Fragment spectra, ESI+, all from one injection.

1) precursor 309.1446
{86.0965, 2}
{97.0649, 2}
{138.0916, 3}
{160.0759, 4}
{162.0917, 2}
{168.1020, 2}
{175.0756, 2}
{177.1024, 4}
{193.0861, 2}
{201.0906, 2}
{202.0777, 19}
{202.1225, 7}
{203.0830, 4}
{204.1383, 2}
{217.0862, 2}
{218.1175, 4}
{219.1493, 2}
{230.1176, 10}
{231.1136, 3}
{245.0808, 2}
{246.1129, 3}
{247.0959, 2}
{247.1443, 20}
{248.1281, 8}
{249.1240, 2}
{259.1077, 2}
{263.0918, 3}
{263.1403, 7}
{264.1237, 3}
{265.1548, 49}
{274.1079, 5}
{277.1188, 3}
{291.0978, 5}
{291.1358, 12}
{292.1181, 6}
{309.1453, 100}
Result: Ion formula C15H21N2O5+; adduct and structure open. Confidence 1.00. Elutes at 173 s.
Peak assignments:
  97.0649: C6H9O+
  138.0916: C8H12NO+
  160.0759: C10H10NO+
  162.0917: C10H12NO+
  168.1020: C9H14NO2+
  177.1024: C10H13N2O+
  202.1225: C13H16NO+
  204.1383: C13H18NO+
  218.1175: C13H16NO2+ (C2H5NO3 lost)
  219.1493: C13H19N2O+ (C2H2O4 lost)
  230.1176: C14H16NO2+ (CH5NO3 lost)
  231.1136: C13H15N2O2+ (C2H6O3 lost)
  245.0808: C14H13O4+ (CH8N2O lost)
  246.1129: C14H16NO3+ (CH5NO2 lost)
  247.1443: C14H19N2O2+ (CH2O3 lost)
  248.1281: C14H18NO3+ (CH3NO2 lost)
  249.1240: C13H17N2O3+ (C2H4O2 lost)
  263.0918: C14H15O5+ (CH6N2 lost)
  264.1237: C14H18NO4+ (CH3NO lost)
  265.1548: C14H21N2O3+ (CO2 lost)
  274.1079: C15H16NO4+ (H2O + NH3 lost)
  277.1188: C14H17N2O4+ (CH4O lost)
  292.1181: C15H18NO5+ (NH3 lost)
  309.1453: precursor

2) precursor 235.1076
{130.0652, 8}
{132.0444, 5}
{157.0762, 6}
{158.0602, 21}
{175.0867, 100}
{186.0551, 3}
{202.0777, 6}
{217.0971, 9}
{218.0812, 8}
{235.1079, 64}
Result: Ion formula C12H15N2O3+; adduct and structure open. Confidence 1.00. Elutes at 174 s.
Peak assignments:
  130.0652: C9H8N+
  132.0444: C8H6NO+
  157.0762: C10H9N2+ (C2H6O3 lost)
  158.0602: C10H8NO+ (C2H7NO2 lost)
  175.0867: C10H11N2O+ (C2H4O2 lost)
  217.0971: C12H13N2O2+ (H2O lost)
  218.0812: C12H12NO3+ (NH3 lost)
  235.1079: precursor

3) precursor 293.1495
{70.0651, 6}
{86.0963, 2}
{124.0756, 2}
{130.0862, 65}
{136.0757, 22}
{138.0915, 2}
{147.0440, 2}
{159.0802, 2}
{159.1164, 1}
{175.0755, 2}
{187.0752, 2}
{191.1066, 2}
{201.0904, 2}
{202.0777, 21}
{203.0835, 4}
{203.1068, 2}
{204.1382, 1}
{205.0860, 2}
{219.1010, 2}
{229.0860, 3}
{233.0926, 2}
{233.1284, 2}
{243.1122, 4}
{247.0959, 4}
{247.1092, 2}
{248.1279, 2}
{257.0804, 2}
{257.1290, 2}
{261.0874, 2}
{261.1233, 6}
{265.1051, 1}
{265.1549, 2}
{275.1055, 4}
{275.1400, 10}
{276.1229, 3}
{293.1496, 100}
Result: Ion formula C15H21N2O4+; adduct and structure open. Class: Carboxylic acids and derivatives. Confidence 0.99. Elutes at 181 s.
Peak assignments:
  70.0651: C4H8N+
  130.0862: C6H12NO2+
  136.0757: C8H10NO+
  229.0860: C14H13O3+ (CH8N2O lost)
  243.1122: C14H15N2O2+ (CH6O2 lost)
  247.0959: C14H15O4+ (CH6N2 lost)
  261.1233: C14H17N2O3+ (CH4O lost)
  275.1400: C15H19N2O3+ (H2O lost)
  276.1229: C15H18NO4+ (NH3 lost)
  293.1496: precursor

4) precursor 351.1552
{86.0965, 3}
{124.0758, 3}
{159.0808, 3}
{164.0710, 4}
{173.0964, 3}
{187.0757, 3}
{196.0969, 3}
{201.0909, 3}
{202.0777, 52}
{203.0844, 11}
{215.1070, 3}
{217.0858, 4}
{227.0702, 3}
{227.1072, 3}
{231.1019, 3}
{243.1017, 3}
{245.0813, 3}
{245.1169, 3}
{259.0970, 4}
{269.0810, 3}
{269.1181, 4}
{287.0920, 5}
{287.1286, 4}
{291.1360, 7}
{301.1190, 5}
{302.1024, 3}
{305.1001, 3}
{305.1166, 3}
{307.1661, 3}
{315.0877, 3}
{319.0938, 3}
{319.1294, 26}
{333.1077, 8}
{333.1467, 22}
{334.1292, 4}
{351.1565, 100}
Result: Ion formula C17H23N2O6+; adduct and structure open. Confidence 0.99. Elutes at 187 s.
Peak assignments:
  86.0965: C5H12N+
  124.0758: C7H10NO+
  159.0808: C11H11O+
  164.0710: C9H10NO2+
  173.0964: C12H13O+
  187.0757: C12H11O2+
  196.0969: C10H14NO3+
  201.0909: C13H13O2+
  215.1070: C14H15O2+
  217.0858: C13H13O3+
  227.0702: C14H11O3+
  227.1072: C15H15O2+
  231.1019: C14H15O3+
  243.1017: C15H15O3+
  245.0813: C14H13O4+
  245.1169: C15H17O3+
  259.0970: C15H15O4+ (C2H8N2O2 lost)
  269.0810: C16H13O4+ (CH10N2O2 lost)
  287.0920: C16H15O5+ (CH8N2O lost)
  301.1190: C16H17N2O4+ (CH6O2 lost)
  302.1024: C16H16NO5+ (CH7NO lost)
  307.1661: C16H23N2O4+ (CO2 lost)
  319.1294: C16H19N2O5+ (CH4O lost)
  334.1292: C17H20NO6+ (NH3 lost)
  351.1565: precursor

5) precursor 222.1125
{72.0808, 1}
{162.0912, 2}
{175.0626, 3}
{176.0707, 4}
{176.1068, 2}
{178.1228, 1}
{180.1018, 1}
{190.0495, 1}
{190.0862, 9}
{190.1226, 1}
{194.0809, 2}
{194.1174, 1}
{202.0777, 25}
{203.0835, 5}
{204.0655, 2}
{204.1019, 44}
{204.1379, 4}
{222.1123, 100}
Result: Ion formula C12H16NO3+; adduct and structure open. Confidence 0.99. Elutes at 188 s.
Peak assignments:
  162.0912: C10H12NO+ (C2H4O2 lost)
  176.0707: C10H10NO2+ (C2H6O lost)
  176.1068: C11H14NO+ (CH2O2 lost)
  190.0862: C11H12NO2+ (CH4O lost)
  204.1019: C12H14NO2+ (H2O lost)
  222.1123: precursor

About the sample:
Listed for the study as a whole: Synechococcus, environmental samples
Acquired on: Orbitrap Exploris 480
Preparation in this study: Seawater DOM extracted by PPL SPE, mixed with Synechococcus methanol extract, redissolved in 50% methanol. Hypersil Gold C18 column, water/acetonitrile with 0.1% formic acid gradient, Orbitrap Exploris 480, HESI positive mode, MS2 DDA.
Method: Pos mode, MS2, Orbitrap Exploris 480, C18
Material: marine DOM extract only
Dataset: DOM Interlab Ring Trial LCMS - Lab 26
Tags: LCMS, DOM, Algal, Interlab
